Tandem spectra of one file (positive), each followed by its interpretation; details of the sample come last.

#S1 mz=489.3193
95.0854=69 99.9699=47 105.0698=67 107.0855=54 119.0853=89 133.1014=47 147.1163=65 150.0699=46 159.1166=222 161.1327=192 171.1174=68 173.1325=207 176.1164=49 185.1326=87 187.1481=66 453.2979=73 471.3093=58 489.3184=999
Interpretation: Composition C29H45O6+; not identified further. Confidence 1.00. Elutes at 4.2 min.
Peak assignments: 95.0854: C7H11+ | 105.0698: C8H9+ | 107.0855: C8H11+ | 119.0853: C9H11+ | 133.1014: C10H13+ | 147.1163: C11H15+ | 159.1166: C12H15+ | 161.1327: C12H17+ | 171.1174: C13H15+ | 173.1325: C13H17+ | 185.1326: C14H17+ | 187.1481: C14H19+ | 453.2979: C29H41O4+ | 471.3093: C29H43O5+ | 489.3184: precursor

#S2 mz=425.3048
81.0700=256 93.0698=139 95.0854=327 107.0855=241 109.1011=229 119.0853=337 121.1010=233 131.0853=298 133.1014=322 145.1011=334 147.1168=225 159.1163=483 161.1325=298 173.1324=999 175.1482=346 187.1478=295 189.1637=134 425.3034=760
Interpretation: Composition C28H41O3+; not identified further. Confidence 1.00. Elutes at 4.2 min.
Peak assignments: 81.0700: C6H9+ | 93.0698: C7H9+ | 95.0854: C7H11+ | 107.0855: C8H11+ | 109.1011: C8H13+ | 119.0853: C9H11+ | 121.1010: C9H13+ | 131.0853: C10H11+ | 133.1014: C10H13+ | 145.1011: C11H13+ | 147.1168: C11H15+ | 159.1163: C12H15+ | 161.1325: C12H17+ | 173.1324: C13H17+ | 175.1482: C13H19+ | 187.1478: C14H19+ | 189.1637: C14H21+ | 425.3034: precursor

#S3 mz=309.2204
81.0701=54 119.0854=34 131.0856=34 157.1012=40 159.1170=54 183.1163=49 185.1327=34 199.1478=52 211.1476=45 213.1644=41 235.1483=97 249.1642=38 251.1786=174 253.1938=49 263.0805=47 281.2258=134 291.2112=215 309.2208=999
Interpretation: Composition C22H29O+; not identified further. Confidence 0.97. Elutes at 4.0 min.
Peak assignments: 81.0701: C6H9+ | 119.0854: C9H11+ | 131.0856: C10H11+ | 157.1012: C12H13+ | 159.1170: C12H15+ | 183.1163: C14H15+ | 185.1327: C14H17+ | 199.1478: C15H19+ | 211.1476: C16H19+ | 213.1644: C16H21+ | 235.1483: C18H19+ | 249.1642: C19H21+ | 251.1786: C19H23+ | 281.2258: C21H29+ | 291.2112: C22H27+ | 309.2208: precursor

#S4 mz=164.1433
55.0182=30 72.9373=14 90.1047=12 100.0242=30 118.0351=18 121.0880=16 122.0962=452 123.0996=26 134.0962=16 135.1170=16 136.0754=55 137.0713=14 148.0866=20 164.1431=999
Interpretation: Composition C11H18N+; not identified further. Confidence 0.93. Elutes at 4.1 min.
Peak assignments: 122.0962: C8H12N+ | 164.1431: precursor

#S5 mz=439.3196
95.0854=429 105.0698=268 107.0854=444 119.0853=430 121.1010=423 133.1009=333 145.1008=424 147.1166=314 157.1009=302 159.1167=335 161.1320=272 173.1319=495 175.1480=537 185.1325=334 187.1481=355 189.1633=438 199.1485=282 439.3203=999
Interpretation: Composition C29H43O3+; not identified further. Confidence 0.95. Elutes at 4.0 min.
Ranked candidates: CC1(C)CCC2=C(C1)C1=CCC3C4(C)CCC(O)C(C)(C=O)C4CCC3(C)C1(C)CC2=O as [M+H]+ (in silico): 0.11 | CC1(C)CC2C3=CCC4C5(C)CCC(O)C(C)(C=O)C5CCC4(C)C3(C)CC(=O)C2CC1O as [M+H-H2O]+: 0.05 | other: 0.84
Peak assignments: 95.0854: C7H11+ | 105.0698: C8H9+ | 107.0854: C8H11+ | 119.0853: C9H11+ | 121.1010: C9H13+ | 133.1009: C10H13+ | 145.1008: C11H13+ | 147.1166: C11H15+ | 157.1009: C12H13+ | 159.1167: C12H15+ | 161.1320: C12H17+ | 173.1319: C13H17+ | 175.1480: C13H19+ | 185.1325: C14H17+ | 187.1481: C14H19+ | 189.1633: C14H21+ | 199.1485: C15H19+ | 439.3203: precursor

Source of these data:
Organism: Rattus
Acquired on: Q Exactive
Preparation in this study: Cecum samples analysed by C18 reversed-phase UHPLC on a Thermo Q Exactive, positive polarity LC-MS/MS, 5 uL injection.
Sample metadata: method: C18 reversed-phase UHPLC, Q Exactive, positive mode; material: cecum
Data set: SEED - Rat Cecum
